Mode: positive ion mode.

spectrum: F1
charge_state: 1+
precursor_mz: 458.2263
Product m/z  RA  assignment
95.084  0.057  C7H11+
105.036  0.058
117.069  0.197  C9H9+
129.069  0.093  C10H9+
131.084  0.072  C10H11+
143.085  0.084  C11H11+
155.010  0.042  C3H8O5P+
216.062  0.047
243.178  0.222
249.157  0.110  C12H26O3P+
286.218  0.156  C19H28NO+
317.212  1.000  C20H29O3+
318.216  0.120
397.179  0.059  C20H30O6P+
END
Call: lysophosphatidylethanolamine; LPE 17:5; C22H36NO7P; [M+H]+. It comes off at 8.7 min.

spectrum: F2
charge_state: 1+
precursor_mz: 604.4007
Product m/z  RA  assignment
102.066  0.318  C3H8N3O+
120.080  0.766  C8H10N+
124.080  0.227
133.085  0.382
177.112  0.138
185.165  0.605  C10H21N2O+
213.160  1.000  C11H21N2O2+
214.163  0.105
233.165  0.499  C14H21N2O+
245.185  0.281  C12H25N2O3+
261.160  0.406
360.229  0.437  C20H30N3O3+
392.253  0.155  C21H34N3O4+
604.406  0.342  precursor
END
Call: Ion C32H54N5O6+, likely [M+H]+ of C32H53N5O6; structure open. Confidence 0.98. It comes off at 7.9 min.

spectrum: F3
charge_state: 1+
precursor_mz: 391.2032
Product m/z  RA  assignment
98.096  0.073  C6H12N+
116.070  0.159  C5H10NO2+
128.106  0.077  C7H14NO+
129.102  0.096  C6H13N2O+
164.107  0.107  C10H14NO+
212.128  0.172  C11H18NO3+
229.155  0.121  C11H21N2O3+
230.138  1.000  C11H20NO4+
231.141  0.121
248.151  0.088
307.165  0.345  C16H23N2O4+
355.186  0.461  C17H27N2O6+
356.191  0.067
373.195  0.106  C17H29N2O7+
END
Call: Ion C17H31N2O8+, likely [M+H]+ of C17H30N2O8; structure open. Class: Carboxylic acids and derivatives. Confidence 0.93. It comes off at 1.8 min.
Possible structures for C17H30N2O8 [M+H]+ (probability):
  CC(C)CC(NCC(=O)C(O)C(O)C(O)CO)C(=O)N1CCCC1C(=O)O (in silico): 17%
  CCC(C)C(NCC(=O)C(O)C(O)C(O)CO)C(=O)N1CCCC1C(=O)O (in silico): 3%
  something else: 80%

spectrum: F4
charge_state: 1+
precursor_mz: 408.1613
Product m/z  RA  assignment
100.111  0.076  C6H14N+
114.090  0.069  C6H12NO+
149.059  0.065  C9H9O2+
155.086  0.086  C12H11+
158.045  0.065  C6H8NO4+
159.044  0.569  C10H7O2+
160.048  0.068
173.060  0.083  C11H9O2+
177.054  0.067  C10H9O3+
197.096  0.100  C14H13O+
215.107  1.000  C14H15O2+
216.110  0.136
232.133  0.311  C14H18NO2+
233.117  0.130  C14H17O3+
END
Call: Ion C20H26NO8+, likely [M+H]+ of C20H25NO8; structure open. Confidence 0.96. It comes off at 6.5 min.
Possible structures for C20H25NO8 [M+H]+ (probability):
  CC(C)CC(NC(=O)C(O)C1OC(=O)CC1O)C1Cc2cccc(O)c2C(=O)O1 (in silico): 17%
  something else: 83%

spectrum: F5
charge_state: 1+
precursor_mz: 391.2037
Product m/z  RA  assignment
116.069  0.222  C5H10NO2+
164.106  0.106  C10H14NO+
175.035  0.105  C5H7N2O5+
212.128  0.224  C11H18NO3+
216.125  0.099
229.153  0.112  C11H21N2O3+
230.139  1.000  C11H20NO4+
231.144  0.124
248.150  0.123
307.165  0.328  C16H23N2O4+
309.180  0.140  C16H25N2O4+
355.187  0.327  C17H27N2O6+
356.190  0.091
373.197  0.147  C17H29N2O7+
END
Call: Ion C17H31N2O8+, likely [M+H]+ of C17H30N2O8; structure open. Class: Carboxylic acids and derivatives. Confidence 0.91. It comes off at 1.6 min.
Possible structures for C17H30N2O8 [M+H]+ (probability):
  CC(C)CC(NCC(=O)C(O)C(O)C(O)CO)C(=O)N1CCCC1C(=O)O (in silico): 17%
  CCC(C)C(NCC(=O)C(O)C(O)C(O)CO)C(=O)N1CCCC1C(=O)O (in silico): 3%
  something else: 80%

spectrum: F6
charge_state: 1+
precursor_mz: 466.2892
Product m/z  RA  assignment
95.084  0.060  C7H11+
97.100  0.072  C7H13+
98.983  0.048  H4O4P+
102.067  0.034
109.100  0.035
133.085  0.035
135.118  0.053  C10H15+
149.132  0.045  C11H17+
216.063  0.037
251.238  0.032
256.190  0.044  C14H26NO3+
294.280  0.169  C19H36NO+
325.274  1.000  C20H37O3+
326.277  0.197
END
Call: Fragments are those of a lysophosphatidylethanolamine. Mass fits LPE 17:1, C22H44NO7P, as [M+H]+. The chain is known only by its carbons and double bonds. It comes off at 10.4 min.

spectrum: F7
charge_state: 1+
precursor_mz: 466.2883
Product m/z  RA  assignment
95.084  0.060  C7H11+
97.100  0.035
98.983  0.090  H4O4P+
121.101  0.049  C9H13+
135.116  0.044  C10H15+
155.010  0.106
173.020  0.031
216.062  0.036
251.236  0.030
294.279  0.109  C19H36NO+
295.281  0.030
311.259  0.055  C19H35O3+
325.273  1.000  C20H37O3+
326.277  0.232
END
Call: LPE 17:1, C22H44NO7P, [M+H]+; lysophosphatidylethanolamine by its class-specific fragments. It comes off at 10.5 min.

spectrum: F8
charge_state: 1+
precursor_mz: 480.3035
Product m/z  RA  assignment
95.084  0.095  C7H11+
102.067  0.323
124.079  0.294
133.085  0.353
135.118  0.074
146.094  0.089  C10H12N+
155.011  0.071
155.098  0.127
166.092  0.084
177.112  0.133
308.295  0.835  C20H38NO+
339.290  1.000  C21H39O3+
340.291  0.210
419.256  0.077  C21H40O6P+
END
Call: LPE 18:1, C23H46NO7P, [M+H]+; lysophosphatidylethanolamine by its class-specific fragments. It comes off at 10.9 min.

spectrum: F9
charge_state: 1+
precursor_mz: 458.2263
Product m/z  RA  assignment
95.085  0.084  C7H11+
102.066  0.043
105.069  0.050  C8H9+
117.069  0.378  C9H9+
129.068  0.065  C10H9+
131.085  0.119  C10H11+
133.086  0.044
143.085  0.125  C11H11+
145.103  0.049
175.035  0.034
243.177  0.128
286.220  0.047
317.212  1.000  C20H29O3+
318.215  0.174
END
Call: lysophosphatidylethanolamine; LPE 17:5; C22H36NO7P; [M+H]+. It comes off at 8.5 min.

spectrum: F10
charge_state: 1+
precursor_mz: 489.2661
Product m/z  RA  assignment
98.059  0.155  C5H8NO+
126.054  0.172  C6H8NO2+
183.149  0.446  C10H19N2O+
195.113  0.068  C10H15N2O2+
211.144  0.446  C11H19N2O2+
230.139  0.115  C11H20NO4+
245.114  0.279
279.133  0.816
280.138  0.115
317.111  0.052  C16H17N2O5+
376.187  1.000
377.190  0.208
454.254  0.070
489.270  0.137  precursor
END
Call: Ion C25H37N4O6+, likely [M+H]+ of C25H36N4O6; structure open. Class: Polypeptides. Confidence 0.99. It comes off at 4.1 min.
Possible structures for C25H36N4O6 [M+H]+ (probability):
  CCC(C)C(N)C(=O)N1CCCC1C(=O)N1CCCC1C(=O)NC(Cc1ccc(O)cc1)C(=O)O (in silico): 7%
  CC(C)CC(N)C(=O)N1CCCC1C(=O)N1CCCC1C(=O)NC(Cc1ccc(O)cc1)C(=O)O (in silico): 5%
  something else: 88%

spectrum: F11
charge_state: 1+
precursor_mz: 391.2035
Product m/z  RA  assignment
98.095  0.079  C6H12N+
116.070  0.164  C5H10NO2+
128.106  0.084  C7H14NO+
164.107  0.098  C10H14NO+
212.129  0.184  C11H18NO3+
229.155  0.067  C11H21N2O3+
230.139  1.000  C11H20NO4+
231.142  0.146
242.102  0.068  C11H16NO5+
248.150  0.073  C11H22NO5+
307.165  0.384  C16H23N2O4+
309.182  0.076  C16H25N2O4+
355.186  0.325  C17H27N2O6+
373.197  0.095  C17H29N2O7+
END
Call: Ion C17H31N2O8+, likely [M+H]+ of C17H30N2O8; structure open. Class: Carboxylic acids and derivatives. Confidence 0.93. It comes off at 1.7 min.
Possible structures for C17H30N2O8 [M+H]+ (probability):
  CC(C)CC(NCC(=O)C(O)C(O)C(O)CO)C(=O)N1CCCC1C(=O)O (in silico): 17%
  CCC(C)C(NCC(=O)C(O)C(O)C(O)CO)C(=O)N1CCCC1C(=O)O (in silico): 3%
  something else: 80%

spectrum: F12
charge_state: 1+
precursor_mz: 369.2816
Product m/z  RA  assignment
95.085  0.109  C7H11+
107.084  0.082  C8H11+
112.086  0.211  C5H10N3+
115.085  0.088  C5H11N2O+
116.070  0.397  C5H10NO2+
130.096  0.105  C5H12N3O+
134.044  0.235
135.116  0.085  C10H15+
158.093  0.448
175.119  0.415  C6H15N4O2+
177.163  0.084  C13H21+
310.237  0.260  C18H32NO3+
352.262  0.112
369.285  1.000  precursor
END
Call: Level 3: related to the [M+H]+ ion of Arg-C11:0, CCCCCCCCCCC(=O)NC(CCCN=C(N)N)C(=O)O, with +C2H2 (+26.0157 Da). So [M+H]+ of C19H36N4O3. The link is tentative. It comes off at 8.0 min.

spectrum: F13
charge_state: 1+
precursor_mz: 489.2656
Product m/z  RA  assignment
98.059  0.143  C5H8NO+
126.054  0.144  C6H8NO2+
183.149  0.321  C10H19N2O+
195.112  0.071  C10H15N2O2+
211.144  0.431  C11H19N2O2+
212.146  0.053
230.139  0.086  C11H20NO4+
279.134  0.696
280.137  0.118
376.187  1.000
377.188  0.189
406.232  0.056  C21H32N3O5+
454.254  0.059
489.270  0.177  precursor
END
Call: Ion C25H37N4O6+, likely [M+H]+ of C25H36N4O6; structure open. Class: Polypeptides. Confidence 0.99. It comes off at 4.0 min.
Possible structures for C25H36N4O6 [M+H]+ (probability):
  CCC(C)C(N)C(=O)N1CCCC1C(=O)N1CCCC1C(=O)NC(Cc1ccc(O)cc1)C(=O)O (in silico): 7%
  CC(C)CC(N)C(=O)N1CCCC1C(=O)N1CCCC1C(=O)NC(Cc1ccc(O)cc1)C(=O)O (in silico): 5%
  something else: 88%

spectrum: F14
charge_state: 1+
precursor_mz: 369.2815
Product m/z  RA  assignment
95.085  0.105  C7H11+
112.085  0.271  C5H10N3+
114.102  0.084  C5H12N3+
115.085  0.242  C5H11N2O+
116.070  0.337  C5H10NO2+
121.100  0.117  C9H13+
130.097  0.172  C5H12N3O+
143.117  0.066
158.092  0.478  C6H12N3O2+
159.096  0.094
175.119  0.489  C6H15N4O2+
310.238  0.233  C18H32NO3+
352.259  0.175  C19H34N3O3+
369.286  1.000  precursor
END
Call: Level 3: related to FA 14:1 amide of arginine, with -CH2 (-14.0157 Da). That gives C19H36N4O3 ([M+H]+). Suggests one CH2 fewer (demethylated form or lower homolog). The scaffold is a hypothesis. It comes off at 7.9 min.

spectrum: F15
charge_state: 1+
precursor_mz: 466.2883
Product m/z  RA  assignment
95.084  0.057  C7H11+
97.100  0.028
98.983  0.043  H4O4P+
109.101  0.026
135.116  0.025
142.025  0.024
155.010  0.060
173.022  0.036
216.063  0.045
251.237  0.027
294.279  0.124  C19H36NO+
325.274  1.000  C20H37O3+
326.278  0.220
327.280  0.026
END
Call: lysophosphatidylethanolamine; LPE 17:1; C22H44NO7P; [M+H]+. The chain is known only by its carbons and double bonds. It comes off at 10.4 min.

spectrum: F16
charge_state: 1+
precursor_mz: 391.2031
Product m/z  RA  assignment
116.070  0.194  C5H10NO2+
129.102  0.049  C6H13N2O+
164.107  0.091  C10H14NO+
212.128  0.150  C11H18NO3+
216.124  0.048  C10H18NO4+
230.139  1.000  C11H20NO4+
231.141  0.106
248.150  0.081
307.166  0.248  C16H23N2O4+
308.170  0.062
309.182  0.062  C16H25N2O4+
355.186  0.319  C17H27N2O6+
356.187  0.055
373.197  0.082  C17H29N2O7+
END
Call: Ion C17H31N2O8+, likely [M+H]+ of C17H30N2O8; structure open. Class: Carboxylic acids and derivatives. Confidence 0.93. It comes off at 1.7 min.
Possible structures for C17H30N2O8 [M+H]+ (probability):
  CC(C)CC(NCC(=O)C(O)C(O)C(O)CO)C(=O)N1CCCC1C(=O)O (in silico): 17%
  CCC(C)C(NCC(=O)C(O)C(O)C(O)CO)C(=O)N1CCCC1C(=O)O (in silico): 3%
  something else: 80%

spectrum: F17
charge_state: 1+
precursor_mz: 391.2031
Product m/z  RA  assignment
98.095  0.062  C6H12N+
116.070  0.184  C5H10NO2+
129.102  0.075  C6H13N2O+
164.107  0.143  C10H14NO+
212.128  0.159  C11H18NO3+
229.153  0.082  C11H21N2O3+
230.139  1.000  C11H20NO4+
231.141  0.130
242.102  0.066  C11H16NO5+
248.149  0.064  C11H22NO5+
307.165  0.262  C16H23N2O4+
355.186  0.333  C17H27N2O6+
356.190  0.064
373.198  0.096  C17H29N2O7+
END
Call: Ion C17H31N2O8+, likely [M+H]+ of C17H30N2O8; structure open. Class: Carboxylic acids and derivatives. Confidence 0.93. It comes off at 1.8 min.
Possible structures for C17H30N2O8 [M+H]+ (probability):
  CC(C)CC(NCC(=O)C(O)C(O)C(O)CO)C(=O)N1CCCC1C(=O)O (in silico): 17%
  CCC(C)C(NCC(=O)C(O)C(O)C(O)CO)C(=O)N1CCCC1C(=O)O (in silico): 3%
  something else: 80%

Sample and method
Species: Photorhabdus or Xenorhabdus
Mass spectrometer: impact
Preparation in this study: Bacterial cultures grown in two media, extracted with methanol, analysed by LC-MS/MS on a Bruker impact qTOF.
Method: Bruker impact qTOF LC-MS/MS
Extract: methanol
Material: bacterial culture extract
Data set: PhotoXeno Thai screen
Keywords: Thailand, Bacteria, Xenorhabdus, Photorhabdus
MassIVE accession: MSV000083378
